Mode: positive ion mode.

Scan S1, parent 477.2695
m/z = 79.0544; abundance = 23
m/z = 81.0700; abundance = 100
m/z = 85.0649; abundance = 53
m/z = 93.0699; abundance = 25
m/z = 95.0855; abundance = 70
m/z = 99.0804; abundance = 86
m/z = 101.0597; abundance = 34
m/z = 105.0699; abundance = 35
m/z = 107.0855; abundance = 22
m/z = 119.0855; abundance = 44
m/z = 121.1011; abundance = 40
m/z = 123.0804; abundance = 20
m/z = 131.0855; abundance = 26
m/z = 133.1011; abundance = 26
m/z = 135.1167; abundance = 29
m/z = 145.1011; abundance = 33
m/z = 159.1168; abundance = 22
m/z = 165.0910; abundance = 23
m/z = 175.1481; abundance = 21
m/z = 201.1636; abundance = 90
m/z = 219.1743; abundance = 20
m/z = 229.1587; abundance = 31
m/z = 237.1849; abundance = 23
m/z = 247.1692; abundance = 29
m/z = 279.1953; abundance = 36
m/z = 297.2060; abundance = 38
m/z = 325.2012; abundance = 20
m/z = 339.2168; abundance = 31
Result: Ion C23H41O10+, likely [M+H]+ of C23H40O10; structure open. tR 458 s.
Peak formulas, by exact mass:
79.0544 C6H7+
81.0700 C6H9+
85.0649 C5H9O+
93.0699 C7H9+
95.0855 C7H11+
99.0804 C6H11O+
101.0597 C5H9O2+
105.0699 C8H9+
107.0855 C8H11+
119.0855 C9H11+
123.0804 C8H11O+
131.0855 C10H11+
133.1011 C10H13+
135.1167 C10H15+
145.1011 C11H13+
159.1168 C12H15+
165.0910 C10H13O2+
175.1481 C13H19+
201.1636 C15H21+
219.1743 C15H23O+
229.1587 C16H21O+
237.1849 C15H25O2+
247.1692 C16H23O2+
279.1953 C17H27O3+
297.2060 C17H29O4+
325.2012 C18H29O5+
339.2168 C19H31O5+

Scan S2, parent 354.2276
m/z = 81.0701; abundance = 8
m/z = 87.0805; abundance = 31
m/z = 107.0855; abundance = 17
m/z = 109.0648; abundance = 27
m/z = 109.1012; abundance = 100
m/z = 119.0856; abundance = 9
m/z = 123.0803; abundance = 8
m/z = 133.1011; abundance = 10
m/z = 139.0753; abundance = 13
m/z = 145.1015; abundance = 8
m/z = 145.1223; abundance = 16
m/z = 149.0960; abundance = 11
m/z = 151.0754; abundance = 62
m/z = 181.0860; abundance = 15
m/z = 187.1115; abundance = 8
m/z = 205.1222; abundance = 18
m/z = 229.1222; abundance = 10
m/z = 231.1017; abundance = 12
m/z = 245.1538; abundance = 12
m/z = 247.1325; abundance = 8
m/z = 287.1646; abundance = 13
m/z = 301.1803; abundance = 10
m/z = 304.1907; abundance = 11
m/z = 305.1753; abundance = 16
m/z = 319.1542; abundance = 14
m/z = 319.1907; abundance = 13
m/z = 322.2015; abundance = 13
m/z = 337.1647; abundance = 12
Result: Ion C19H32NO5+, likely [M+NH4]+ of C19H28O5; structure open. tR 458 s.
Peak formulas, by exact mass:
81.0701 C6H9+
87.0805 C5H11O+
107.0855 C8H11+
109.0648 C7H9O+
109.1012 C8H13+
119.0856 C9H11+
123.0803 C8H11O+
133.1011 C10H13+
139.0753 C8H11O2+
145.1015 C11H13+
145.1223 C8H17O2+
149.0960 C10H13O+
151.0754 C9H11O2+
181.0860 C10H13O3+
187.1115 C13H15O+
205.1222 C13H17O2+
245.1538 C16H21O2+
287.1646 C18H23O3+ loss of CH9NO2
301.1803 C19H25O3+ loss of 2 H2O + NH3
304.1907 C18H26NO3+ loss of CH6O2
305.1753 C18H25O4+ loss of CH7NO
319.1907 C19H27O4+ loss of H2O + NH3
322.2015 C18H28NO4+ loss of CH4O

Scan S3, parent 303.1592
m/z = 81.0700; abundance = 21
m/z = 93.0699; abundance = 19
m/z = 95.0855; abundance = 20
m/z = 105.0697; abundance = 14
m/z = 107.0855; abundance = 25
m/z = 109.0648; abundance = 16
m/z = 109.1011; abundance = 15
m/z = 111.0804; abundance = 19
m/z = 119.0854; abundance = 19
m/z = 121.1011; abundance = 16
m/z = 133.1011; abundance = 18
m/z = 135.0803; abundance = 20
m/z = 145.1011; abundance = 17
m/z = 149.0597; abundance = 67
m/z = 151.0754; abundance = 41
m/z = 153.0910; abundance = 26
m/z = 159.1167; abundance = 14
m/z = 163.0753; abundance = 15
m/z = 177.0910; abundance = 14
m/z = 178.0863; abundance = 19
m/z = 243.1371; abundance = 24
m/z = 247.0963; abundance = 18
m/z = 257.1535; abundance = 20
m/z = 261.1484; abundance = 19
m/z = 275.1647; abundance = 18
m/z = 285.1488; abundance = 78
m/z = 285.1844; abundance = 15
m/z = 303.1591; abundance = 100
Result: The ion is C18H23O4+. tR 459 s.
Peak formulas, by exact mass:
81.0700 C6H9+
93.0699 C7H9+
95.0855 C7H11+
105.0697 C8H9+
107.0855 C8H11+
109.0648 C7H9O+
109.1011 C8H13+
111.0804 C7H11O+
119.0854 C9H11+
133.1011 C10H13+
135.0803 C9H11O+
145.1011 C11H13+
149.0597 C9H9O2+
151.0754 C9H11O2+
153.0910 C9H13O2+
159.1167 C12H15+
163.0753 C10H11O2+
177.0910 C11H13O2+
243.1371 C16H19O2+ loss of C2H4O2
247.0963 C14H15O4+ loss of C4H8
257.1535 C17H21O2+ loss of CH2O2
261.1484 C16H21O3+ loss of C2H2O
275.1647 C17H23O3+ loss of CO
285.1488 C18H21O3+ loss of H2O
303.1591 C18H23O4+ precursor

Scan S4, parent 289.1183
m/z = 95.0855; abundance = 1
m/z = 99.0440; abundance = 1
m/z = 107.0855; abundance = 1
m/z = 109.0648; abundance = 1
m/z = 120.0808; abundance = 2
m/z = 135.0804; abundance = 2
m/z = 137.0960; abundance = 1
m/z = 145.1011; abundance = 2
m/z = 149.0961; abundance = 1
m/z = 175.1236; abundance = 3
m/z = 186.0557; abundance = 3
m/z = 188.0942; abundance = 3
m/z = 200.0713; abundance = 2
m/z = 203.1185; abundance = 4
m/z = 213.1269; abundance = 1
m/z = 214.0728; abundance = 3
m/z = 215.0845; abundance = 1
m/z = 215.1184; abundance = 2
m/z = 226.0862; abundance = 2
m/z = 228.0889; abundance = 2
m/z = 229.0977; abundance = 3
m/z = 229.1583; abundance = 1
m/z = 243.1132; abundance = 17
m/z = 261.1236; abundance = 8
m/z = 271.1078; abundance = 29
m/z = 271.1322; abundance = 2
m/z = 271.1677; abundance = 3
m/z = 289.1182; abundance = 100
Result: Ion C15H17N2O4+, likely [M+H]+ of C15H16N2O4; structure open. tR 459 s.
Peak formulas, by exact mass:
95.0855 C7H11+
99.0440 C5H7O2+
107.0855 C8H11+
109.0648 C7H9O+
120.0808 C8H10N+
135.0804 C9H11O+
137.0960 C9H13O+
145.1011 C11H13+
149.0961 C10H13O+
175.1236 C11H15N2+
186.0557 C11H8NO2+
188.0942 C11H12N2O+•
200.0713 C12H10NO2+ loss of C3H7NO2
203.1185 C12H15N2O+ loss of C3H2O3
215.1184 C13H15N2O+ loss of C2H2O3
226.0862 C14H12NO2+ loss of CH5NO2
229.0977 C13H13N2O2+ loss of C2H4O2
243.1132 C14H15N2O2+ loss of CH2O2
261.1236 C14H17N2O3+ loss of CO
271.1078 C15H15N2O3+ loss of H2O
289.1182 C15H17N2O4+ precursor

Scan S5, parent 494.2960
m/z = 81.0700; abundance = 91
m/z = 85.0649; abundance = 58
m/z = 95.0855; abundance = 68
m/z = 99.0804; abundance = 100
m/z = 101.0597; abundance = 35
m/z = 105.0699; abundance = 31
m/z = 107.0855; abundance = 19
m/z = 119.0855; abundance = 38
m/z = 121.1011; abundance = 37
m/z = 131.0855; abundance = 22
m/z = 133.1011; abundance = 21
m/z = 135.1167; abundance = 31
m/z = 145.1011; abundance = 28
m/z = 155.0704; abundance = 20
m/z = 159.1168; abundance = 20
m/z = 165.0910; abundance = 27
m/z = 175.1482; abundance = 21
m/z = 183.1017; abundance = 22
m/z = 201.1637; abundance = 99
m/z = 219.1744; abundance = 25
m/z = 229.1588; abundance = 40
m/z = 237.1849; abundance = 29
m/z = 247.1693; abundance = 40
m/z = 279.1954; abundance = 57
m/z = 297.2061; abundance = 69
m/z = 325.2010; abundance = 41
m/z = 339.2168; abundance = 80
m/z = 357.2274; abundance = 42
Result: Ion C23H44NO10+, likely [M+NH4]+ of C23H40O10; structure open. tR 460 s.
Peak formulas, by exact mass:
81.0700 C6H9+
85.0649 C5H9O+
95.0855 C7H11+
99.0804 C6H11O+
101.0597 C5H9O2+
105.0699 C8H9+
107.0855 C8H11+
119.0855 C9H11+
131.0855 C10H11+
133.1011 C10H13+
135.1167 C10H15+
145.1011 C11H13+
155.0704 C8H11O3+
159.1168 C12H15+
165.0910 C10H13O2+
175.1482 C13H19+
183.1017 C10H15O3+
201.1637 C15H21+
219.1744 C15H23O+
229.1588 C16H21O+
237.1849 C15H25O2+
247.1693 C16H23O2+
297.2061 C17H29O4+
357.2274 C19H33O6+

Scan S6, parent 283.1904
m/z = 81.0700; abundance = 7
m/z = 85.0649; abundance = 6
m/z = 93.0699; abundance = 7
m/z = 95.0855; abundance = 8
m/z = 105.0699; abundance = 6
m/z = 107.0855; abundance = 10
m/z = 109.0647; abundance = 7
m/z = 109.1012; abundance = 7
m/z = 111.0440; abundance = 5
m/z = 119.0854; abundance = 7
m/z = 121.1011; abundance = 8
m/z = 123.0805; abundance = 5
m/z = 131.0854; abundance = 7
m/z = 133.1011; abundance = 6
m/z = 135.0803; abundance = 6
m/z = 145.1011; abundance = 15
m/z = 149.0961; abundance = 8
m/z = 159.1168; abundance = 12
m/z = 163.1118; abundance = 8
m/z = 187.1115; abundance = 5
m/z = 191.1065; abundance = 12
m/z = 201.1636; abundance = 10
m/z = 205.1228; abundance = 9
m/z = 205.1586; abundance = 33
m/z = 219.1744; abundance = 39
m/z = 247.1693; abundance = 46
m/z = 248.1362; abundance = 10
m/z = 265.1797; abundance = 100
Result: Ion C16H27O4+, likely [M+H]+ of C16H26O4; structure open. tR 461 s.
Peak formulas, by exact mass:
81.0700 C6H9+
85.0649 C5H9O+
93.0699 C7H9+
95.0855 C7H11+
105.0699 C8H9+
107.0855 C8H11+
109.0647 C7H9O+
109.1012 C8H13+
111.0440 C6H7O2+
119.0854 C9H11+
123.0805 C8H11O+
131.0854 C10H11+
133.1011 C10H13+
135.0803 C9H11O+
145.1011 C11H13+
149.0961 C10H13O+
163.1118 C11H15O+
187.1115 C13H15O+ loss of C3H12O3
201.1636 C15H21+ loss of CH6O4
205.1228 C13H17O2+ loss of C3H10O2
205.1586 C14H21O+ loss of C2H6O3
219.1744 C15H23O+ loss of CH2O2 + H2O
247.1693 C16H23O2+ loss of 2 H2O
265.1797 C16H25O3+ loss of H2O

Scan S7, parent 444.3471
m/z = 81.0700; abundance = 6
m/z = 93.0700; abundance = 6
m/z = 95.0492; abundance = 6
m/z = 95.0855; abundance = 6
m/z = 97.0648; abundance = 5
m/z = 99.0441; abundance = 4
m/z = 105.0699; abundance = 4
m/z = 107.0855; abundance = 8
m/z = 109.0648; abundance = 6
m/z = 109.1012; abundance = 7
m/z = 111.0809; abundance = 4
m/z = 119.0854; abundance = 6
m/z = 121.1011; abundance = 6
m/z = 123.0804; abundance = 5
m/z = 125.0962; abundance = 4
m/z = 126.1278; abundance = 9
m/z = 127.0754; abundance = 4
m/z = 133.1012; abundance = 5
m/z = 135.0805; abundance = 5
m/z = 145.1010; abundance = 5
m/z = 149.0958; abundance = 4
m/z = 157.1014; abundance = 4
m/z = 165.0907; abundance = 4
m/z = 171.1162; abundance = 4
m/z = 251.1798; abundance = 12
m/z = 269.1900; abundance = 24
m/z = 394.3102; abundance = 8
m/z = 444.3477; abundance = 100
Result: The ion is C28H46NO3+. tR 463 s.
Peak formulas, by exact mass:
81.0700 C6H9+
93.0700 C7H9+
95.0492 C6H7O+
95.0855 C7H11+
97.0648 C6H9O+
99.0441 C5H7O2+
105.0699 C8H9+
107.0855 C8H11+
109.0648 C7H9O+
109.1012 C8H13+
111.0809 C7H11O+
119.0854 C9H11+
123.0804 C8H11O+
125.0962 C8H13O+
126.1278 C8H16N+
127.0754 C7H11O2+
133.1012 C10H13+
135.0805 C9H11O+
145.1010 C11H13+
149.0958 C10H13O+
157.1014 C12H13+
165.0907 C10H13O2+
171.1162 C13H15+
269.1900 C19H25O+
394.3102 C27H40NO+ loss of CH6O2
444.3477 C28H46NO3+ precursor

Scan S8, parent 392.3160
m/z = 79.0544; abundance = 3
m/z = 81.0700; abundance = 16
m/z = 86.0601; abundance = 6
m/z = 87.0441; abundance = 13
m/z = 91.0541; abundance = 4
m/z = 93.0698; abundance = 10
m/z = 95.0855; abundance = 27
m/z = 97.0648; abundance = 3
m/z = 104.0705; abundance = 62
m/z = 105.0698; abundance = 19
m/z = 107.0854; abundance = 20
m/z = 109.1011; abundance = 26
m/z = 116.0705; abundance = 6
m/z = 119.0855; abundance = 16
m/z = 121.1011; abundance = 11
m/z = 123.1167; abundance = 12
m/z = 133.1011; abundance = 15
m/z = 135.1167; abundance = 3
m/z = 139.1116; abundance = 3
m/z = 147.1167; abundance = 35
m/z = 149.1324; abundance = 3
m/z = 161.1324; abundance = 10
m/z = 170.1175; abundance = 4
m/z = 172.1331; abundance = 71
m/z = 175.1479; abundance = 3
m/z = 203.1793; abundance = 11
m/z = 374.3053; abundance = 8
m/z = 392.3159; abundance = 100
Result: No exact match. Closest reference: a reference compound, CC(NCCCC(=O)O)C1CCC2C3CCC4CC(O)CCC4(C)C3CCC12C ([M+H]+ 406.3316), shifted by -14.0157 (-CH2). Likely C24H41NO3, observed as [M+H]+. The scaffold is a hypothesis. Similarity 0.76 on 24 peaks. tR 464 s.
Peak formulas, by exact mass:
79.0544 C6H7+
81.0700 C6H9+
86.0601 C4H8NO+
87.0441 C4H7O2+
91.0541 C7H7+
93.0698 C7H9+
95.0855 C7H11+
104.0705 C4H10NO2+
105.0698 C8H9+
107.0854 C8H11+
109.1011 C8H13+
119.0855 C9H11+
123.1167 C9H15+
133.1011 C10H13+
135.1167 C10H15+
147.1167 C11H15+
149.1324 C11H17+
161.1324 C12H17+
175.1479 C13H19+
203.1793 C15H23+
392.3159 C24H42NO3+ precursor

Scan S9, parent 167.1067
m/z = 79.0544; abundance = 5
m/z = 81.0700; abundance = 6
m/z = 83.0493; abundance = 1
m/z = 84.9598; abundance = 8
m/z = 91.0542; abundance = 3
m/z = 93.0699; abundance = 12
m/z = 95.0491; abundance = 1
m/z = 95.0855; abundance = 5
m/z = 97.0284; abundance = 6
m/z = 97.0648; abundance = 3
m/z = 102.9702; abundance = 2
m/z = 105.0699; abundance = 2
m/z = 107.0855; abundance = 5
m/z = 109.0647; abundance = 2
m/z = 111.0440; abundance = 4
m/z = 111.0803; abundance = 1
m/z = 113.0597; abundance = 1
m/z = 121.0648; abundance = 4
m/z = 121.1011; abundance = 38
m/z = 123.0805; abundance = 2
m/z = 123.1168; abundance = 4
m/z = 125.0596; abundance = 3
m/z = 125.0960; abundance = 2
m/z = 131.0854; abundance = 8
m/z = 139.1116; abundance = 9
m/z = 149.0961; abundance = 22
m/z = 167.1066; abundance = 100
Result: The ion is C10H15O2+. tR 465 s.
Peak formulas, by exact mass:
79.0544 C6H7+ loss of C4H8O2
81.0700 C6H9+ loss of C4H6O2
91.0542 C7H7+ loss of C3H8O2
93.0699 C7H9+ loss of C3H6O2
95.0855 C7H11+ loss of C3H4O2
97.0284 C5H5O2+ loss of C5H10
97.0648 C6H9O+ loss of C4H6O
105.0699 C8H9+ loss of C2H6O2
107.0855 C8H11+ loss of C2H4O2
109.0647 C7H9O+ loss of C3H6O
111.0440 C6H7O2+ loss of C4H8
121.0648 C8H9O+ loss of C2H6O
123.0805 C8H11O+ loss of C2H4O
123.1168 C9H15+ loss of CO2
125.0596 C7H9O2+ loss of C3H6
125.0960 C8H13O+ loss of C2H2O
131.0854 C10H11+ loss of 2 H2O
139.1116 C9H15O+ loss of CO
149.0961 C10H13O+ loss of H2O
167.1066 C10H15O2+ precursor

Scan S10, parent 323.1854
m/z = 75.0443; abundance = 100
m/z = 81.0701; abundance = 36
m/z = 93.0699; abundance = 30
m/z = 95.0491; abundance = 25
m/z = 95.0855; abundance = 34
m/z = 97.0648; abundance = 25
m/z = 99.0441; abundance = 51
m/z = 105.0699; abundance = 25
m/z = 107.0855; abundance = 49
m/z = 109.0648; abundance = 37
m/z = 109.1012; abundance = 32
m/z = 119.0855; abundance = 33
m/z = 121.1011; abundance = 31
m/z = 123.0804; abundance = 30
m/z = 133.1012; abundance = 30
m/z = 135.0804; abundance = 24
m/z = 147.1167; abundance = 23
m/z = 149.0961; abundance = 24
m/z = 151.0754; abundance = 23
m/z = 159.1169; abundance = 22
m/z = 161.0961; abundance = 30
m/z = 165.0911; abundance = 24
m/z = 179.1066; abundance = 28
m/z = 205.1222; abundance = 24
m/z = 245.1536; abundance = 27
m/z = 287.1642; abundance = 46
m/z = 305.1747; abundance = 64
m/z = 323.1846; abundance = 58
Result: Ion C18H27O5+, likely [M+H]+ of C18H26O5; structure open. tR 466 s.
Peak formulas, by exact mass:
75.0443 C3H7O2+
81.0701 C6H9+
93.0699 C7H9+
95.0491 C6H7O+
95.0855 C7H11+
97.0648 C6H9O+
99.0441 C5H7O2+
105.0699 C8H9+
107.0855 C8H11+
109.0648 C7H9O+
109.1012 C8H13+
119.0855 C9H11+
123.0804 C8H11O+
133.1012 C10H13+
135.0804 C9H11O+
147.1167 C11H15+
149.0961 C10H13O+
151.0754 C9H11O2+
159.1169 C12H15+
161.0961 C11H13O+
165.0911 C10H13O2+
179.1066 C11H15O2+
205.1222 C13H17O2+
245.1536 C16H21O2+ loss of C2H6O3
287.1642 C18H23O3+ loss of 2 H2O
305.1747 C18H25O4+ loss of H2O
323.1846 C18H27O5+ precursor

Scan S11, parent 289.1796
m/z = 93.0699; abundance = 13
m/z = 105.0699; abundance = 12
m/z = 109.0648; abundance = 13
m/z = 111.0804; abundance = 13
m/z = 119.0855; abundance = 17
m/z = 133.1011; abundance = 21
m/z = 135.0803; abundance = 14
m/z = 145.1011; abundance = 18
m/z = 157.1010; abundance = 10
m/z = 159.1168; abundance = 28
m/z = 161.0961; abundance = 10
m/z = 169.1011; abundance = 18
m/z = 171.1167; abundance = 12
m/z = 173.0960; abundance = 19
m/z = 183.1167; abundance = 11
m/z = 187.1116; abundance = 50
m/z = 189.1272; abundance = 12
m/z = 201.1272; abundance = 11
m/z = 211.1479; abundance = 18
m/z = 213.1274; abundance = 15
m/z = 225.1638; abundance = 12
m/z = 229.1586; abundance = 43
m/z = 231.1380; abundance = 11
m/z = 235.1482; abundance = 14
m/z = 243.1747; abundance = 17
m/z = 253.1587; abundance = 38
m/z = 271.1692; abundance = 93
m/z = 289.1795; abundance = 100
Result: The ion is C18H25O3+. tR 466 s.
Peak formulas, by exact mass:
93.0699 C7H9+
105.0699 C8H9+
109.0648 C7H9O+
111.0804 C7H11O+
119.0855 C9H11+
133.1011 C10H13+
135.0803 C9H11O+
145.1011 C11H13+
157.1010 C12H13+
159.1168 C12H15+
161.0961 C11H13O+
169.1011 C13H13+
171.1167 C13H15+
173.0960 C12H13O+
183.1167 C14H15+
187.1116 C13H15O+
189.1272 C13H17O+
201.1272 C14H17O+ loss of C4H8O2
211.1479 C16H19+ loss of C2H6O3
213.1274 C15H17O+ loss of C3H8O2
225.1638 C17H21+ loss of CH2O2 + H2O
229.1586 C16H21O+ loss of C2H4O2
231.1380 C15H19O2+ loss of C3H6O
235.1482 C18H19+ loss of 3 H2O
243.1747 C17H23O+ loss of CH2O2
253.1587 C18H21O+ loss of 2 H2O
271.1692 C18H23O2+ loss of H2O
289.1795 C18H25O3+ precursor

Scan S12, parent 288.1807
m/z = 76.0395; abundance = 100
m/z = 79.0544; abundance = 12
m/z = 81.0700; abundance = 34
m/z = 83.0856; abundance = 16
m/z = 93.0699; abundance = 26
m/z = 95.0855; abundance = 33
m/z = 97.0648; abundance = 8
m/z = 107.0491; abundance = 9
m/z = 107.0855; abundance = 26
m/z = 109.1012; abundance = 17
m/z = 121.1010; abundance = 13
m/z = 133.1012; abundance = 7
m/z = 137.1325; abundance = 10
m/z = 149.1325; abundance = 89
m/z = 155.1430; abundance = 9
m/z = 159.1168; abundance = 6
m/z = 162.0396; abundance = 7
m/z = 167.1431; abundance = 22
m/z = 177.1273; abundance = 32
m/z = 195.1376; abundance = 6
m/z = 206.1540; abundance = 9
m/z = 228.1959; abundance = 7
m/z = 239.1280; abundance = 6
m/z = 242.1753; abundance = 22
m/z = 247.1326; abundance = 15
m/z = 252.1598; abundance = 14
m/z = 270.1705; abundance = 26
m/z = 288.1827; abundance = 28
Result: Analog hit: 3-hydroxyundecanoyl glycine | CCCCCCCCC(O)CC(=O)NCC(=O)O | [M+H]+ | delta +27.9949 | +CO. That gives C14H25NO5 ([M+H]+). The formula is firmer than the structure. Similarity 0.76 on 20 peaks. tR 466 s.
Peak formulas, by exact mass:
76.0395 C2H6NO2+
79.0544 C6H7+
81.0700 C6H9+
83.0856 C6H11+
93.0699 C7H9+
95.0855 C7H11+
97.0648 C6H9O+
107.0491 C7H7O+
107.0855 C8H11+
109.1012 C8H13+
149.1325 C11H17+
167.1431 C11H19O+
177.1273 C12H17O+
195.1376 C12H19O2+ loss of C2H7NO3
242.1753 C13H24NO3+ loss of CH2O2
270.1705 C14H24NO4+ loss of H2O
288.1827 C14H26NO5+ precursor

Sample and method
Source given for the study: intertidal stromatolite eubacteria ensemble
Mass spectrometer: Q Exactive
Setting: stromatolite barrage pool
Site: S7
Method: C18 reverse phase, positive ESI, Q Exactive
Extract: methanol (100%)
Material: pool water (dissolved organic matter)
Data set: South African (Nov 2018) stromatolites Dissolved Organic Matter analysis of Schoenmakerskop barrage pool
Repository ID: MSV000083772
